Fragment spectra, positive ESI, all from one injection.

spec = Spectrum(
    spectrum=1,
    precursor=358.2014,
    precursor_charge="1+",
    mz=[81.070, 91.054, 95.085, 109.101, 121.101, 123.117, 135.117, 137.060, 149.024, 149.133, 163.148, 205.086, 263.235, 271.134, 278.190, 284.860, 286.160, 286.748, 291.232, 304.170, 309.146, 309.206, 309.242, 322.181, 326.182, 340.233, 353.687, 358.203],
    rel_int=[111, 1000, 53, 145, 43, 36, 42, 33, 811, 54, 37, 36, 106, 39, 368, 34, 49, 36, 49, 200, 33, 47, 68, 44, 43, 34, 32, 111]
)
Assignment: Composition C21H28NO4+; not identified further. It comes off at 631 s.
Peaks: 81.070 C6H9+ | 91.054 C7H7+ | 95.085 C7H11+ | 109.101 C8H13+ | 121.101 C9H13+ | 135.117 C10H15+ | 149.024 C8H5O3+ | 149.133 C11H17+ | 278.190 C20H24N+ (loss of CH4O4) | 286.160 C21H20N+ (loss of H8O4) | 304.170 C21H22NO+ (loss of 3 H2O) | 322.181 C21H24NO2+ (loss of 2 H2O) | 358.203 C21H28NO4+ precursor

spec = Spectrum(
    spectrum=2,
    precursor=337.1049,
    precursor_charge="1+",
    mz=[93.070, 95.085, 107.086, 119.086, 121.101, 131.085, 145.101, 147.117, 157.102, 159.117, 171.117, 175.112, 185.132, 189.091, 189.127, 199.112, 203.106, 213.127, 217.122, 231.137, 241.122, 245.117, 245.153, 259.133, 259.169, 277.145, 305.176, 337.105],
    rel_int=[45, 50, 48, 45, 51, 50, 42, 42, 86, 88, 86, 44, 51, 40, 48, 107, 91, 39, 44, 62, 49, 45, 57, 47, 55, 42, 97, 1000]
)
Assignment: Composition C18H18NaO5+; not identified further. This ion alone may not settle the call. It comes off at 597 s.
Peaks: 93.070 C7H9+ | 95.085 C7H11+ | 107.086 C8H11+ | 119.086 C9H11+ | 121.101 C9H13+ | 131.085 C10H11+ | 145.101 C11H13+ (loss of C7H5NaO5) | 147.117 C11H15+ (loss of C7H3NaO5) | 157.102 C12H13+ (loss of C6H5NaO5) | 159.117 C12H15+ (loss of C6H3NaO5) | 171.117 C13H15+ (loss of C5H3NaO5) | 175.112 C12H15O+ (loss of C6H3NaO4) | 185.132 C14H17+ (loss of C4HNaO5) | 189.091 C12H13O2+ (loss of C6H5NaO3) | 199.112 C14H15O+ (loss of C4H3NaO4) | 213.127 C15H17O+ (loss of C3HNaO4) | 217.122 C14H17O2+ (loss of C4HNaO3) | 241.122 C16H17O2+ (loss of C2HNaO3) | 245.117 C15H17O3+ (loss of C3HNaO2) | 337.105 C18H18NaO5+ precursor

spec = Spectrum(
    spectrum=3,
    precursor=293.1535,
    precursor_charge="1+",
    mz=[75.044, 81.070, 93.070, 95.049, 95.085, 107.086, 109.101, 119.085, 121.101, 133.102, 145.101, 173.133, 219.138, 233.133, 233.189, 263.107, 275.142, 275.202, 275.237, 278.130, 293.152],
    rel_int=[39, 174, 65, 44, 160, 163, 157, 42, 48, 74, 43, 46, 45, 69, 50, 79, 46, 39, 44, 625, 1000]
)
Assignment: Composition C20H21O2+; not identified further. It comes off at 635 s.
Peaks: 75.044 C3H7O2+ | 81.070 C6H9+ | 93.070 C7H9+ | 95.049 C6H7O+ (loss of C14H14O) | 95.085 C7H11+ (loss of C13H10O2) | 107.086 C8H11+ (loss of C12H10O2) | 109.101 C8H13+ (loss of C12H8O2) | 119.085 C9H11+ (loss of C11H10O2) | 121.101 C9H13+ (loss of C11H8O2) | 133.102 C10H13+ (loss of C10H8O2) | 145.101 C11H13+ (loss of C9H8O2) | 173.133 C13H17+ (loss of C7H4O2) | 233.133 C18H17+ (loss of C2H4O2) | 263.107 C18H15O2+ (loss of C2H6) | 275.142 C20H19O+ (loss of H2O) | 278.130 C19H18O2+• | 293.152 C20H21O2+ precursor

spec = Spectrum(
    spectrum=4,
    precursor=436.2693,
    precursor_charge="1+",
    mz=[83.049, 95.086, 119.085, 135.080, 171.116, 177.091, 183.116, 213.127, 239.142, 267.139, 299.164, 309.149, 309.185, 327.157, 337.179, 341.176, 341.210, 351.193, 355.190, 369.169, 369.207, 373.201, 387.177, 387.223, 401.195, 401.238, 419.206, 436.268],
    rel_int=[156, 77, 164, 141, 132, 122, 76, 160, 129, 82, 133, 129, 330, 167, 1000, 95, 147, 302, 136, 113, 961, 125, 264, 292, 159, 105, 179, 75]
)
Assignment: C24H38NO6+; most likely C24H34O6 as [M+NH4]+. No structure assigned. It comes off at 588 s.
Peaks: 83.049 C5H7O+ | 95.086 C7H11+ | 119.085 C9H11+ | 135.080 C9H11O+ | 171.116 C13H15+ | 177.091 C11H13O2+ | 183.116 C14H15+ | 213.127 C15H17O+ | 239.142 C17H19O+ (loss of C7H19NO5) | 309.185 C21H25O2+ (loss of C3H13NO4) | 337.179 C22H25O3+ (loss of C2H13NO3) | 341.176 C21H25O4+ (loss of C3H13NO2) | 341.210 C22H29O3+ (loss of C2H9NO3) | 355.190 C22H27O4+ (loss of C2H11NO2) | 369.207 C23H29O4+ (loss of CH9NO2) | 373.201 C22H29O5+ (loss of C2H9NO) | 436.268 C24H38NO6+ precursor

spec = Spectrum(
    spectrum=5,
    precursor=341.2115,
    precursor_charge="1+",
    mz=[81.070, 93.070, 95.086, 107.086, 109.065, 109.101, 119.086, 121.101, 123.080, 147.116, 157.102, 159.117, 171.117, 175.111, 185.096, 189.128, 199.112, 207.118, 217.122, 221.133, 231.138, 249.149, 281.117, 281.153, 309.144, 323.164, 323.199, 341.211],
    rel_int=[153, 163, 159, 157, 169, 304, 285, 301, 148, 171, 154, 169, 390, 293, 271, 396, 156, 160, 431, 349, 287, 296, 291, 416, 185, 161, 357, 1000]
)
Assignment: Composition C22H29O3+; not identified further. It comes off at 604 s.
Peaks: 81.070 C6H9+ | 93.070 C7H9+ | 95.086 C7H11+ | 107.086 C8H11+ | 109.065 C7H9O+ | 109.101 C8H13+ | 119.086 C9H11+ | 121.101 C9H13+ | 123.080 C8H11O+ | 147.116 C11H15+ (loss of C11H14O3) | 157.102 C12H13+ (loss of C10H16O3) | 159.117 C12H15+ (loss of C10H14O3) | 171.117 C13H15+ (loss of C9H14O3) | 175.111 C12H15O+ (loss of C10H14O2) | 185.096 C13H13O+ (loss of C9H16O2) | 189.128 C13H17O+ (loss of C9H12O2) | 199.112 C14H15O+ (loss of C8H14O2) | 217.122 C14H17O2+ (loss of C8H12O) | 221.133 C17H17+ (loss of C5H12O3) | 231.138 C15H19O2+ (loss of C7H10O) | 249.149 C15H21O3+ (loss of C7H8) | 281.153 C19H21O2+ (loss of C3H8O) | 323.199 C22H27O2+ (loss of H2O) | 341.211 C22H29O3+ precursor

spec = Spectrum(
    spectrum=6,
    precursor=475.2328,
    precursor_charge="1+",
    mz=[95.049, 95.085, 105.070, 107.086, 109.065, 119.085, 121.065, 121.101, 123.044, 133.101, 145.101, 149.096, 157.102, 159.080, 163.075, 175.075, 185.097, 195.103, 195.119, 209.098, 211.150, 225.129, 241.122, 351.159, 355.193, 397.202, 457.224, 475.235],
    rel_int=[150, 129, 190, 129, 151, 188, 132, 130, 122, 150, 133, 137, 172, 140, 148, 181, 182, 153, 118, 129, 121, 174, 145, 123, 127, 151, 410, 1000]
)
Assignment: Composition C26H35O8+; not identified further. It comes off at 536 s.
Peaks: 95.049 C6H7O+ | 95.085 C7H11+ | 105.070 C8H9+ | 107.086 C8H11+ | 109.065 C7H9O+ | 119.085 C9H11+ | 121.065 C8H9O+ | 121.101 C9H13+ | 123.044 C7H7O2+ | 133.101 C10H13+ | 145.101 C11H13+ | 149.096 C10H13O+ | 157.102 C12H13+ | 159.080 C11H11O+ | 163.075 C10H11O2+ | 175.075 C11H11O2+ | 185.097 C13H13O+ | 195.103 C11H15O3+ | 241.122 C16H17O2+ | 397.202 C24H29O5+ (loss of C2H6O3) | 457.224 C26H33O7+ (loss of H2O) | 475.235 C26H35O8+ precursor
Possible structures for C26H34O8 [M+H]+ (probability): Terreustoxin E, C=C1CC2C3(C)CCC(=O)C(C)(C)C3C(=O)C(O)C2(C)C2(C(=O)OC)C(=O)C(C)OC(=O)C12C 0.08 | Terretonin D, C=C1CC2C3(C)CCC(=O)C(C)(C)C3C(=O)C(O)C2(C)C2C(=O)OC(C)(C(=O)OC)C(=O)C12C 0.07 | Picrasin A, COC1=CC(C)C2CC3OC(=O)CC4C(C)(C(=O)C5COC(=O)C5)CC(O)C(C2(C)C1=O)C34C 0.04 | none of these 0.81

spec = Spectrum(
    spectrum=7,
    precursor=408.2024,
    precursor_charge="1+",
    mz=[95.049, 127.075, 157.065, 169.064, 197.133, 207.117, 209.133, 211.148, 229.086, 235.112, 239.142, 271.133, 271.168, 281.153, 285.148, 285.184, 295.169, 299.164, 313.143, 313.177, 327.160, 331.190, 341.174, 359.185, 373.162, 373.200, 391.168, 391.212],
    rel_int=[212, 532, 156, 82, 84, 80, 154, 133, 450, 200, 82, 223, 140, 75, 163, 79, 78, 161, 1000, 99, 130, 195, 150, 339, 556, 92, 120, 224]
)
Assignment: C21H30NO7+; most likely C21H26O7 as [M+NH4]+. No structure assigned. It comes off at 607 s.
Peaks: 95.049 C6H7O+ | 127.075 C7H11O2+ | 157.065 C11H9O+ | 169.064 C12H9O+ | 197.133 C15H17+ | 207.117 C16H15+ | 209.133 C16H17+ (loss of C5H13NO7) | 211.148 C16H19+ (loss of C5H11NO7) | 229.086 C14H13O3+ (loss of C7H17NO4) | 239.142 C17H19O+ (loss of C4H11NO6) | 271.133 C17H19O3+ (loss of C4H11NO4) | 281.153 C19H21O2+ (loss of C2H9NO5) | 285.148 C18H21O3+ (loss of C3H9NO4) | 285.184 C19H25O2+ (loss of C2H5NO5) | 295.169 C20H23O2+ (loss of CH7NO5) | 299.164 C19H23O3+ (loss of C2H7NO4) | 313.143 C19H21O4+ (loss of C2H9NO3) | 327.160 C20H23O4+ (loss of CH7NO3) | 331.190 C20H27O4+ (loss of CH3NO3)

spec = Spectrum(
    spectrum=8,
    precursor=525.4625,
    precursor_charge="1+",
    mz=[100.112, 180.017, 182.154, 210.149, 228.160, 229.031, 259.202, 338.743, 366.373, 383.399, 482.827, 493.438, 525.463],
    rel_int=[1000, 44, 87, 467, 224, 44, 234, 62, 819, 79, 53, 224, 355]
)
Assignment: C31H61N2O4+; most likely C31H60N2O4 as [M+H]+. No structure assigned. Class: Fatty Acyls. It comes off at 706 s.
Peaks: 100.112 C6H14N+ | 182.154 C11H20NO+ | 210.149 C12H20NO2+ | 228.160 C12H22NO3+ | 259.202 C13H27N2O3+ | 366.373 C24H48NO+ (loss of C7H13NO3) | 383.399 C24H51N2O+ (loss of C7H10O3) | 493.438 C30H57N2O3+ (loss of CH4O) | 525.463 C31H61N2O4+ precursor

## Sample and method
Source given for the study: environmental samples
Acquired on: Q Exactive
Preparation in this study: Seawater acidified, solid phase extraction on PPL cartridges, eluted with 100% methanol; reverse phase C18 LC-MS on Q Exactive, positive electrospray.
Extract: solid phase extraction (PPL), methanol
Material: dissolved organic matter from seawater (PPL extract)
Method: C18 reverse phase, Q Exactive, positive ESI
Data set: Lab ETNP 2017 and 2018
Repository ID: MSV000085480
